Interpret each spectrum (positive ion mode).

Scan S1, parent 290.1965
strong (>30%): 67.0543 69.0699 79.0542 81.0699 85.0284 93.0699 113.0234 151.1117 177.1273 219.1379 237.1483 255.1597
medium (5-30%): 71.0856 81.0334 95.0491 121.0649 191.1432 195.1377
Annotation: C14H28NO5+; most likely C14H24O5 as [M+NH4]+. No structure assigned. Confidence 0.99. RT 295 s.
Peaks:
  255.1597 C14H23O4+ loss of H2O + NH3
  237.1483 C14H21O3+ loss of 2 H2O + NH3
  219.1379 C14H19O2+ loss of H9NO3
  195.1377 C12H19O2+ loss of C2H9NO3
  191.1432 C13H19O+ loss of CH9NO4
  177.1273 C12H17O+ loss of C2H11NO4
  151.1117 C10H15O+ loss of C4H13NO4
  121.0649 C8H9O+ loss of C6H19NO4
  113.0234 C5H5O3+ loss of C9H23NO2
  95.0491 C6H7O+ loss of C8H21NO4
  93.0699 C7H9+ loss of C7H19NO5
  85.0284 C4H5O2+
  81.0699 C6H9+
  81.0334 C5H5O+
  79.0542 C6H7+
  71.0856 C5H11+
  69.0699 C5H9+
  67.0543 C5H7+

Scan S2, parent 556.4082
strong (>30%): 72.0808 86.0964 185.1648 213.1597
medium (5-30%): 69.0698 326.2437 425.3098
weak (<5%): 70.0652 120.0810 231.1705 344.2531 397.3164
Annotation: C28H54N5O6+; most likely C28H53N5O6 as [M+H]+. No structure assigned. Confidence 0.99. RT 296 s.
Peaks:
  344.2531 C17H34N3O4+
  326.2437 C17H32N3O3+
  231.1705 C11H23N2O3+
  213.1597 C11H21N2O2+
  185.1648 C10H21N2O+
  86.0964 C5H12N+
  72.0808 C4H10N+
  70.0652 C4H8N+
  69.0698 C5H9+

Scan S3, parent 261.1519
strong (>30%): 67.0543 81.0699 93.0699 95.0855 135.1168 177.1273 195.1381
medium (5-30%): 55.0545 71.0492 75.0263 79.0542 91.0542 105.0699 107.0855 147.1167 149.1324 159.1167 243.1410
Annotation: Precursor ion composition C13H25O3S+; no structure assigned. RT 299 s.
Peaks:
  243.1410 C13H23O2S+ loss of H2O
  195.1381 C12H19O2+ loss of CH6OS
  177.1273 C12H17O+ loss of CH8O2S
  159.1167 C12H15+ loss of CH10O3S
  149.1324 C11H17+ loss of C2H8O3S
  147.1167 C11H15+ loss of C2H10O3S
  135.1168 C10H15+ loss of C3H10O3S
  107.0855 C8H11+ loss of C5H14O3S
  105.0699 C8H9+ loss of C5H16O3S
  95.0855 C7H11+ loss of C6H14O3S
  93.0699 C7H9+ loss of C6H16O3S
  91.0542 C7H7+ loss of C6H18O3S
  81.0699 C6H9+ loss of C7H16O3S
  79.0542 C6H7+ loss of C7H18O3S
  75.0263 C3H7S+ loss of C10H18O3
  71.0492 C4H7O+ loss of C9H18O2S
  67.0543 C5H7+ loss of C8H18O3S
  55.0545 C4H7+

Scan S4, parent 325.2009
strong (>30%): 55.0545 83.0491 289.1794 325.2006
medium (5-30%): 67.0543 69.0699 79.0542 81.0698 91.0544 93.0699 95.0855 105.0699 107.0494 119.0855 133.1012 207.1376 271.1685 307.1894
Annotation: Ion formula C18H29O5+; adduct and structure open. Confidence 1.00. RT 300 s.
Peaks:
  325.2006 precursor
  307.1894 C18H27O4+ loss of H2O
  289.1794 C18H25O3+ loss of 2 H2O
  271.1685 C18H23O2+ loss of 3 H2O
  207.1376 C13H19O2+ loss of C5H10O3
  133.1012 C10H13+ loss of C8H16O5
  119.0855 C9H11+
  107.0494 C7H7O+
  105.0699 C8H9+
  95.0855 C7H11+
  93.0699 C7H9+
  91.0544 C7H7+
  83.0491 C5H7O+
  81.0698 C6H9+
  79.0542 C6H7+
  69.0699 C5H9+
  67.0543 C5H7+
  55.0545 C4H7+

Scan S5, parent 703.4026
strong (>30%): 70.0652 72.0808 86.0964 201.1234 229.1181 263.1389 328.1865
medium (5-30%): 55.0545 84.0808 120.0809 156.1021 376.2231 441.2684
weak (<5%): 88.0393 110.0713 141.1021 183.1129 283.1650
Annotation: C35H55N6O9+; most likely C35H54N6O9 as [M+H]+. No structure assigned. Confidence 0.99. RT 304 s.
Peaks:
  376.2231 C20H30N3O4+
  328.1865 C15H26N3O5+
  263.1389 C14H19N2O3+
  229.1181 C10H17N2O4+
  201.1234 C9H17N2O3+
  156.1021 C8H14NO2+
  141.1021 C7H13N2O+
  120.0809 C8H10N+
  86.0964 C5H12N+
  84.0808 C5H10N+
  72.0808 C4H10N+
  70.0652 C4H8N+
  55.0545 C4H7+

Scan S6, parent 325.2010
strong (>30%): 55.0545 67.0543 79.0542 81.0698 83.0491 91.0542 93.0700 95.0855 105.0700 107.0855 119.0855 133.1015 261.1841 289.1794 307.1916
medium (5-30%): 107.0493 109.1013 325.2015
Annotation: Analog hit: FA 18:2;O3 | [M+H-H2O]+ | delta +13.9793 | +O -H2. Ion formula C18H29O5+. Suggests CH2 oxidized to a carbonyl. The scaffold is a hypothesis. RT 320 s.
Peaks:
  325.2015 precursor
  289.1794 C18H25O3+ loss of 2 H2O
  133.1015 C10H13+ loss of C8H16O5
  119.0855 C9H11+
  109.1013 C8H13+
  107.0855 C8H11+
  107.0493 C7H7O+
  105.0700 C8H9+
  95.0855 C7H11+
  93.0700 C7H9+
  91.0542 C7H7+
  83.0491 C5H7O+
  81.0698 C6H9+
  79.0542 C6H7+
  67.0543 C5H7+
  55.0545 C4H7+

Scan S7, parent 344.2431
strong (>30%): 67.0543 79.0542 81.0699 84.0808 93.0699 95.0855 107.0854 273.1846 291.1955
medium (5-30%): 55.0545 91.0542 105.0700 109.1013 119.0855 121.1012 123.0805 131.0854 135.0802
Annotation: Ion formula C18H34NO5+; adduct and structure open. Confidence 1.00. RT 324 s.
Peaks:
  291.1955 C18H27O3+ loss of 2 H2O + NH3
  273.1846 C18H25O2+ loss of H9NO3
  135.0802 C9H11O+
  131.0854 C10H11+
  123.0805 C8H11O+
  121.1012 C9H13+
  119.0855 C9H11+
  109.1013 C8H13+
  107.0854 C8H11+
  105.0700 C8H9+
  95.0855 C7H11+
  93.0699 C7H9+
  91.0542 C7H7+
  81.0699 C6H9+
  79.0542 C6H7+
  67.0543 C5H7+
  55.0545 C4H7+

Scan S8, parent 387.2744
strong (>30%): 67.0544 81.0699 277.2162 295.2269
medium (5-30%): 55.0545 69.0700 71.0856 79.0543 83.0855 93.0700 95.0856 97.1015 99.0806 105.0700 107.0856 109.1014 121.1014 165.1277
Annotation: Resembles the [M+H]+ spectrum of MG 18:3 (m/z 353.2686); the precursor differs by +H2O2. So [M+H]+ of C21H38O6. The scaffold is a hypothesis. RT 345 s.
Peaks:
  295.2269 C18H31O3+ loss of C3H8O3
  277.2162 C18H29O2+ loss of C3H10O4
  121.1014 C9H13+
  109.1014 C8H13+
  107.0856 C8H11+
  105.0700 C8H9+
  99.0806 C6H11O+
  97.1015 C7H13+
  95.0856 C7H11+
  93.0700 C7H9+
  83.0855 C6H11+
  81.0699 C6H9+
  79.0543 C6H7+
  69.0700 C5H9+
  67.0544 C5H7+
  55.0545 C4H7+

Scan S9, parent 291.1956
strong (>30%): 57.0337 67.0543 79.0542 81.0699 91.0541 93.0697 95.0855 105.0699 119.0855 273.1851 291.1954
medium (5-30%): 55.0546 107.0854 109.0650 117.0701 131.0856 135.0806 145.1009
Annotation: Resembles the [M+H-H2O]+ spectrum of Prostaglandin A1 (CCCCCC(O)C=CC1C=CC(=O)C1CCCCCCC(=O)O, m/z 319.2268); the precursor differs by -C2H4. Ion formula C18H27O3+. The link is tentative. RT 360 s.
Peaks:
  291.1954 precursor
  273.1851 C18H25O2+ loss of H2O
  145.1009 C11H13+ loss of C7H14O3
  135.0806 C9H11O+ loss of C9H16O2
  131.0856 C10H11+ loss of C8H16O3
  119.0855 C9H11+ loss of C9H16O3
  117.0701 C9H9+ loss of C9H18O3
  109.0650 C7H9O+ loss of C11H18O2
  107.0854 C8H11+ loss of C10H16O3
  105.0699 C8H9+ loss of C10H18O3
  95.0855 C7H11+ loss of C11H16O3
  93.0697 C7H9+ loss of C11H18O3
  91.0541 C7H7+
  81.0699 C6H9+
  79.0542 C6H7+
  67.0543 C5H7+
  55.0546 C4H7+

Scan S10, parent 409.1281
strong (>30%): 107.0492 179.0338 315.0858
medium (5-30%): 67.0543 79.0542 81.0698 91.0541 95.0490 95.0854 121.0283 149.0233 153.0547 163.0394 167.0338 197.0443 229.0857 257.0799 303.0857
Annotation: C23H21O7+; most likely C23H20O7 as [M+H]+. No structure assigned. Confidence 0.96. RT 360 s.
Peaks:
  315.0858 C17H15O6+ loss of C6H6O
  303.0857 C16H15O6+ loss of C7H6O
  257.0799 C15H13O4+ loss of C8H8O3
  229.0857 C14H13O3+ loss of C9H8O4
  197.0443 C9H9O5+
  179.0338 C9H7O4+
  167.0338 C8H7O4+
  163.0394 C9H7O3+
  153.0547 C8H9O3+
  149.0233 C8H5O3+
  121.0283 C7H5O2+
  107.0492 C7H7O+
  95.0854 C7H11+
  95.0490 C6H7O+
  91.0541 C7H7+
  81.0698 C6H9+
  79.0542 C6H7+
  67.0543 C5H7+

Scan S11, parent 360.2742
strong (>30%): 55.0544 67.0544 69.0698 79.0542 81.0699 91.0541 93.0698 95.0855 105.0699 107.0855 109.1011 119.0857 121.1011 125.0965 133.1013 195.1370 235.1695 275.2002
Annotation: C19H38NO5+; most likely C19H34O5 as [M+NH4]+. No structure assigned. Confidence 0.96. RT 371 s.
Peaks:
  275.2002 C18H27O2+ loss of CH11NO3
  195.1370 C12H19O2+ loss of C7H19NO3
  133.1013 C10H13+
  125.0965 C8H13O+
  121.1011 C9H13+
  119.0857 C9H11+
  109.1011 C8H13+
  107.0855 C8H11+
  105.0699 C8H9+
  95.0855 C7H11+
  93.0698 C7H9+
  91.0541 C7H7+
  81.0699 C6H9+
  79.0542 C6H7+
  69.0698 C5H9+
  67.0544 C5H7+
  55.0544 C4H7+

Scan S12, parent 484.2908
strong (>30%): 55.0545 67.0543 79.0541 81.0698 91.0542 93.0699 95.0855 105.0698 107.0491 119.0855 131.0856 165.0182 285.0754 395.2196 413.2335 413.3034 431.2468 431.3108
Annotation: C25H42NO8+; most likely C25H38O8 as [M+NH4]+. No structure assigned. Confidence 0.96. RT 373 s.
Peaks:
  413.2335 C25H33O5+ loss of H9NO3
  165.0182 C8H5O4+
  131.0856 C10H11+
  119.0855 C9H11+
  107.0491 C7H7O+
  105.0698 C8H9+
  95.0855 C7H11+
  93.0699 C7H9+
  91.0542 C7H7+
  81.0698 C6H9+
  79.0541 C6H7+
  67.0543 C5H7+
  55.0545 C4H7+

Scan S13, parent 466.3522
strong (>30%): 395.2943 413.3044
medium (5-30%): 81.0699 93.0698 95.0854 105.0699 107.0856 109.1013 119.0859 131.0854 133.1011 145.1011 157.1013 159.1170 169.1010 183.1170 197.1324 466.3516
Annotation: Ion formula C27H48NO5+; adduct and structure open. Confidence 0.99. RT 379 s.
Peaks:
  466.3516 precursor
  413.3044 C27H41O3+ loss of 2 H2O + NH3
  395.2943 C27H39O2+ loss of H9NO3
  197.1324 C15H17+
  183.1170 C14H15+
  169.1010 C13H13+
  159.1170 C12H15+
  157.1013 C12H13+
  145.1011 C11H13+
  133.1011 C10H13+
  131.0854 C10H11+
  119.0859 C9H11+
  109.1013 C8H13+
  107.0856 C8H11+
  105.0699 C8H9+
  95.0854 C7H11+
  93.0698 C7H9+
  81.0699 C6H9+

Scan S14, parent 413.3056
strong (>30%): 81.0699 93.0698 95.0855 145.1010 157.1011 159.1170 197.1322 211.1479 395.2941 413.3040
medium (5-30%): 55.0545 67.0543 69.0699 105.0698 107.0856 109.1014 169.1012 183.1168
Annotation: Ion formula C27H41O3+; adduct and structure open. Class: Steroids and steroid derivatives. Confidence 1.00. Co-elutes with S13, which gives this ion as a fragment: possibly formed in the source. RT 380 s.
Peaks:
  413.3040 precursor
  395.2941 C27H39O2+ loss of H2O
  211.1479 C16H19+
  197.1322 C15H17+
  183.1168 C14H15+
  169.1012 C13H13+
  159.1170 C12H15+
  157.1011 C12H13+
  145.1010 C11H13+
  109.1014 C8H13+
  107.0856 C8H11+
  105.0698 C8H9+
  95.0855 C7H11+
  93.0698 C7H9+
  81.0699 C6H9+
  69.0699 C5H9+
  67.0543 C5H7+
  55.0545 C4H7+

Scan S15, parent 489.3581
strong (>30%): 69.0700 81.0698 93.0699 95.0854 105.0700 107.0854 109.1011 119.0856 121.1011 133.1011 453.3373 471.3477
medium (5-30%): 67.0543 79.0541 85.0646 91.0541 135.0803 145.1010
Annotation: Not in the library, but it fragments like Enoxolone (CC1(C(=O)O)CCC2(C)CCC3(C)C(=C2C1)CC(=O)C1C2(C)CCC(O)C(C)(C)C2CCC13C) offset by +18.0106 = +H2O. Ion formula C30H49O5+. Most simply water added: a hydrated form, or a less dehydrated ion of the same compound, position undetermined. Treat the relationship as a lead only. RT 390 s.
Peaks:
  145.1010 C11H13+
  135.0803 C9H11O+
  133.1011 C10H13+
  121.1011 C9H13+
  119.0856 C9H11+
  109.1011 C8H13+
  107.0854 C8H11+
  105.0700 C8H9+
  95.0854 C7H11+
  93.0699 C7H9+
  91.0541 C7H7+
  85.0646 C5H9O+
  81.0698 C6H9+
  79.0541 C6H7+
  69.0700 C5H9+
  67.0543 C5H7+

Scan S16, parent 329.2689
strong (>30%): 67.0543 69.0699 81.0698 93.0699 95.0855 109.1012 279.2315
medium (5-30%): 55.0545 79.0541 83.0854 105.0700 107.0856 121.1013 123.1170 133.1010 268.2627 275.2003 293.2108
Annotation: C19H37O4+; most likely C19H36O4 as [M+H]+. No structure assigned. Confidence 0.84. RT 393 s.
Peaks:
  279.2315 C18H31O2+ loss of CH6O2
  133.1010 C10H13+ loss of C9H24O4
  123.1170 C9H15+
  121.1013 C9H13+
  109.1012 C8H13+
  107.0856 C8H11+
  105.0700 C8H9+
  95.0855 C7H11+
  93.0699 C7H9+
  83.0854 C6H11+
  81.0698 C6H9+
  79.0541 C6H7+
  69.0699 C5H9+
  67.0543 C5H7+
  55.0545 C4H7+

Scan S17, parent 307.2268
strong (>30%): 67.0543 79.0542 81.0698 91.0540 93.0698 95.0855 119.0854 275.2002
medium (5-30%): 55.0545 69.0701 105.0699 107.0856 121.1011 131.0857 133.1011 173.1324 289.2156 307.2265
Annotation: Ion formula C19H31O3+; adduct and structure open. Confidence 1.00. RT 396 s.
Peaks:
  307.2265 precursor
  289.2156 C19H29O2+ loss of H2O
  275.2002 C18H27O2+ loss of CH4O
  173.1324 C13H17+ loss of C6H14O3
  133.1011 C10H13+ loss of C9H18O3
  131.0857 C10H11+ loss of C9H20O3
  121.1011 C9H13+ loss of C10H18O3
  119.0854 C9H11+ loss of C10H20O3
  107.0856 C8H11+
  105.0699 C8H9+
  95.0855 C7H11+
  93.0698 C7H9+
  91.0540 C7H7+
  81.0698 C6H9+
  79.0542 C6H7+
  69.0701 C5H9+
  67.0543 C5H7+
  55.0545 C4H7+

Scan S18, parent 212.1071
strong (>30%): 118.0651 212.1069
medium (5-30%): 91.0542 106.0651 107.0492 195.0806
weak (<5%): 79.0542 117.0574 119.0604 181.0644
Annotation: Ion formula C14H14NO+; adduct and structure open. Confidence 1.00. RT 397 s.
Peaks:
  212.1069 precursor
  195.0806 C14H11O+ loss of NH3
  181.0644 C13H9O+ loss of CH5N
  118.0651 C8H8N+ loss of C6H6O
  107.0492 C7H7O+ loss of C7H7N
  106.0651 C7H8N+ loss of C7H6O
  91.0542 C7H7+ loss of C7H7NO
  79.0542 C6H7+ loss of C8H7NO

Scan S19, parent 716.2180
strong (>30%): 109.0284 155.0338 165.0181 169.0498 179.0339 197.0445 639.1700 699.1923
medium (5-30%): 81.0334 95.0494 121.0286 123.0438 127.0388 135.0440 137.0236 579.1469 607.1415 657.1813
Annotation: C34H38NO16+; most likely C34H34O16 as [M+NH4]+. No structure assigned. Confidence 0.98. RT 401 s.
Peaks:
  699.1923 C34H35O16+ loss of NH3
  657.1813 C32H33O15+ loss of C2H5NO
  639.1700 C32H31O14+ loss of C2H7NO2
  197.0445 C9H9O5+
  179.0339 C9H7O4+
  169.0498 C8H9O4+
  165.0181 C8H5O4+
  155.0338 C7H7O4+
  137.0236 C7H5O3+
  135.0440 C8H7O2+
  127.0388 C6H7O3+
  123.0438 C7H7O2+
  121.0286 C7H5O2+
  109.0284 C6H5O2+
  95.0494 C6H7O+
  81.0334 C5H5O+

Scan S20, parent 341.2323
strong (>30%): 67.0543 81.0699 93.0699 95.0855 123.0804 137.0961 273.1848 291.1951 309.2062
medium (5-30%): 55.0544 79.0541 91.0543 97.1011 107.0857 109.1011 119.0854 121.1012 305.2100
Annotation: Ion formula C19H33O5+; adduct and structure open. Another ion of the same compound would help confirm this. Confidence 0.92. RT 405 s.
Peaks:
  309.2062 C18H29O4+ loss of CH4O
  305.2100 C19H29O3+ loss of 2 H2O
  291.1951 C18H27O3+ loss of CH6O2
  273.1848 C18H25O2+ loss of CH8O3
  137.0961 C9H13O+
  123.0804 C8H11O+
  121.1012 C9H13+
  119.0854 C9H11+
  109.1011 C8H13+
  107.0857 C8H11+
  97.1011 C7H13+
  95.0855 C7H11+
  93.0699 C7H9+
  91.0543 C7H7+
  81.0699 C6H9+
  79.0541 C6H7+
  67.0543 C5H7+
  55.0544 C4H7+

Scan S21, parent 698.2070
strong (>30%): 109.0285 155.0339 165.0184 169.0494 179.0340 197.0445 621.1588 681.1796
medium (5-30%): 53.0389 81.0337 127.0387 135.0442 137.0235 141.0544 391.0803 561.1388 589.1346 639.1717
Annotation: C34H36NO15+; most likely C34H32O15 as [M+NH4]+. No structure assigned. Confidence 0.99. RT 439 s.
Chance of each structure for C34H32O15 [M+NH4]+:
  6% COC(=O)C12Oc3c(c(O)cc(C)c3-c3ccc4c(c3O)C(O)=C3C(=O)CC(C)C(O)C3(C(=O)OC)O4)C(O)=C1C(=O)CCC2OC(C)=O
  6% COC(=O)C12Oc3cc(C)c(-c4ccc(O)c5c4OC4(C(=O)OC)C(C(=O)CC(C)C4OC(C)=O)C5=O)c(O)c3C(=O)C1C(=O)CCC2O
  88% other
Peaks:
  681.1796 C34H33O15+ loss of NH3
  639.1717 C32H31O14+ loss of C2H5NO
  621.1588 C32H29O13+ loss of C2H7NO2
  589.1346 C31H25O12+ loss of C3H11NO3
  561.1388 C30H25O11+ loss of C4H11NO4
  391.0803 C22H15O7+
  197.0445 C9H9O5+
  179.0340 C9H7O4+
  169.0494 C8H9O4+
  165.0184 C8H5O4+
  155.0339 C7H7O4+
  141.0544 C7H9O3+
  137.0235 C7H5O3+
  135.0442 C8H7O2+
  127.0387 C6H7O3+
  109.0285 C6H5O2+
  81.0337 C5H5O+
  53.0389 C4H5+

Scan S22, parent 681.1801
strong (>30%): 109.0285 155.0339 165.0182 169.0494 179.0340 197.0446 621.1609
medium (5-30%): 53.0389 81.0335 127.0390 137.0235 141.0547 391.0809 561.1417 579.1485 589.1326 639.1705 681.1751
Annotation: Ion formula C34H33O15+; adduct and structure open. Confidence 1.00. Co-elutes with S21, which gives this ion as a fragment: possibly formed in the source. RT 440 s.
Peaks:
  681.1751 precursor
  639.1705 C32H31O14+ loss of C2H2O
  621.1609 C32H29O13+ loss of C2H4O2
  589.1326 C31H25O12+ loss of C3H8O3
  579.1485 C30H27O12+ loss of C4H6O3
  391.0809 C22H15O7+
  197.0446 C9H9O5+
  179.0340 C9H7O4+
  169.0494 C8H9O4+
  165.0182 C8H5O4+
  155.0339 C7H7O4+
  141.0547 C7H9O3+
  137.0235 C7H5O3+
  127.0390 C6H7O3+
  109.0285 C6H5O2+
  81.0335 C5H5O+
  53.0389 C4H5+

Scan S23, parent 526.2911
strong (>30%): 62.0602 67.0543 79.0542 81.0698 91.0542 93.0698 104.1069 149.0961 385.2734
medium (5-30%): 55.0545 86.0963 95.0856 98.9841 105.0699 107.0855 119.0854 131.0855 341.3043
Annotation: Ion formula C27H45NO7P+; adduct and structure open. Class: Glycerophospholipids. Confidence 1.00. RT 444 s.
Peaks:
  385.2734 C25H37O3+ loss of C2H8NO4P
  341.3043 C21H41O3+ loss of C6H4NO4P
  149.0961 C10H13O+
  131.0855 C10H11+
  119.0854 C9H11+
  107.0855 C8H11+
  105.0699 C8H9+
  104.1069 C5H14NO+
  98.9841 H4O4P+
  95.0856 C7H11+
  93.0698 C7H9+
  91.0542 C7H7+
  86.0963 C5H12N+
  81.0698 C6H9+
  79.0542 C6H7+
  67.0543 C5H7+
  62.0602 C2H8NO+
  55.0545 C4H7+

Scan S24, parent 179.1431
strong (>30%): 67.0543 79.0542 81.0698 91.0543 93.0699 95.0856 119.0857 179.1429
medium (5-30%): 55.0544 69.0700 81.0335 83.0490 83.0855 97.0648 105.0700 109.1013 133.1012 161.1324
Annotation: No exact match. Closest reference: FA 18:2 ([M+H-H2O]+ 263.2369), shifted by -84.0939 (-C6H12). That gives C12H19O+. RT 448 s.
Peaks:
  179.1429 precursor
  161.1324 C12H17+ loss of H2O
  133.1012 C10H13+ loss of C2H6O
  119.0857 C9H11+ loss of C3H8O
  109.1013 C8H13+ loss of C4H6O
  105.0700 C8H9+ loss of C4H10O
  97.0648 C6H9O+ loss of C6H10
  95.0856 C7H11+ loss of C5H8O
  93.0699 C7H9+ loss of C5H10O
  91.0543 C7H7+ loss of C5H12O
  83.0855 C6H11+ loss of C6H8O
  83.0490 C5H7O+ loss of C7H12
  81.0698 C6H9+ loss of C6H10O
  79.0542 C6H7+ loss of C6H12O
  69.0700 C5H9+ loss of C7H10O
  67.0543 C5H7+ loss of C7H12O
  55.0544 C4H7+ loss of C8H12O

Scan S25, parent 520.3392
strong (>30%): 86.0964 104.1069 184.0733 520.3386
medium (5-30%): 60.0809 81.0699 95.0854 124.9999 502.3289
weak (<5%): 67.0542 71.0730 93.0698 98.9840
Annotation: C26H51NO7P+; most likely C26H50NO7P as [M+H]+. No structure assigned. Class: Glycerophospholipids. Confidence 0.97. RT 455 s.
Peaks:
  520.3386 precursor
  502.3289 C26H49NO6P+ loss of H2O
  184.0733 C5H15NO4P+
  124.9999 C2H6O4P+
  104.1069 C5H14NO+
  95.0854 C7H11+
  86.0964 C5H12N+
  81.0699 C6H9+
  60.0809 C3H10N+

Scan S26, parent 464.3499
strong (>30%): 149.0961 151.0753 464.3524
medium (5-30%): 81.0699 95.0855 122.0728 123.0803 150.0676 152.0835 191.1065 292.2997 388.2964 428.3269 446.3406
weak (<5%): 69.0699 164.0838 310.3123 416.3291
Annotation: Ion formula C24H51NO5P+; adduct and structure open. Another ion of the same compound would help confirm this. Confidence 0.94. RT 471 s.
Peaks:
  464.3524 precursor
  446.3406 C24H49NO4P+ loss of H2O
  416.3291 C23H47NO3P+ loss of CH4O2
  388.2964 C21H43NO3P+ loss of C3H8O2
  292.2997 C20H38N+ loss of C4H13O5P
  191.1065 C12H15O2+
  151.0753 C9H11O2+
  149.0961 C10H13O+
  123.0803 C8H11O+
  95.0855 C7H11+
  81.0699 C6H9+
  69.0699 C5H9+

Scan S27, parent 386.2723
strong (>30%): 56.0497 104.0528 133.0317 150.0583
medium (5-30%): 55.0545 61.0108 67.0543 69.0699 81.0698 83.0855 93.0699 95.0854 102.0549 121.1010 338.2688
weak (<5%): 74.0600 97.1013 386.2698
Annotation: Lipid FA 16:1 amide of methionine (C21H39NO3S, [M+H]+), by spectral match. Double-bond position and branching are not determined. RT 503 s.
Peaks:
  386.2698 precursor
  338.2688 C20H36NO3+ loss of CH4S
  150.0583 C5H12NO2S+
  133.0317 C5H9O2S+
  121.1010 C9H13+
  104.0528 C4H10NS+
  102.0549 C4H8NO2+
  97.1013 C7H13+
  95.0854 C7H11+
  93.0699 C7H9+
  83.0855 C6H11+
  81.0698 C6H9+
  74.0600 C3H8NO+
  69.0699 C5H9+
  67.0543 C5H7+
  61.0108 C2H5S+
  56.0497 C3H6N+
  55.0545 C4H7+

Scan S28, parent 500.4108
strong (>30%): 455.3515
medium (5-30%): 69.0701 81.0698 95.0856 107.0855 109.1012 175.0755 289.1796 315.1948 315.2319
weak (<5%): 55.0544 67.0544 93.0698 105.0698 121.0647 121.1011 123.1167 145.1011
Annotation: Precursor ion composition C32H54NO3+; no structure assigned. RT 508 s.
Peaks:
  455.3515 C30H47O3+ loss of C2H7N
  315.2319 C21H31O2+ loss of C11H23NO
  315.1948 C20H27O3+ loss of C12H27N
  289.1796 C18H25O3+
  175.0755 C11H11O2+
  145.1011 C11H13+
  121.1011 C9H13+
  109.1012 C8H13+
  107.0855 C8H11+
  95.0856 C7H11+
  81.0698 C6H9+
  69.0701 C5H9+
  55.0544 C4H7+

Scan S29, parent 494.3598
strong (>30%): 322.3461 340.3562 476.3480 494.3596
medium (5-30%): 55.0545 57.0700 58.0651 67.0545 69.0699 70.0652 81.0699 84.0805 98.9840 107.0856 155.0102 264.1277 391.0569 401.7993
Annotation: Level 3: C25H52NO6P | [M+H]+ | LPE O-20:1 or isomer. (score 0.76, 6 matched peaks). RT 541 s.
Peaks:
  494.3596 precursor
  476.3480 C25H51NO5P+ loss of H2O
  322.3461 C22H44N+ loss of C3H9O6P
  155.0102 C3H8O5P+
  84.0805 C5H10N+

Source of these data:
Source: Mus musculus
Instrument: Q Exactive
Study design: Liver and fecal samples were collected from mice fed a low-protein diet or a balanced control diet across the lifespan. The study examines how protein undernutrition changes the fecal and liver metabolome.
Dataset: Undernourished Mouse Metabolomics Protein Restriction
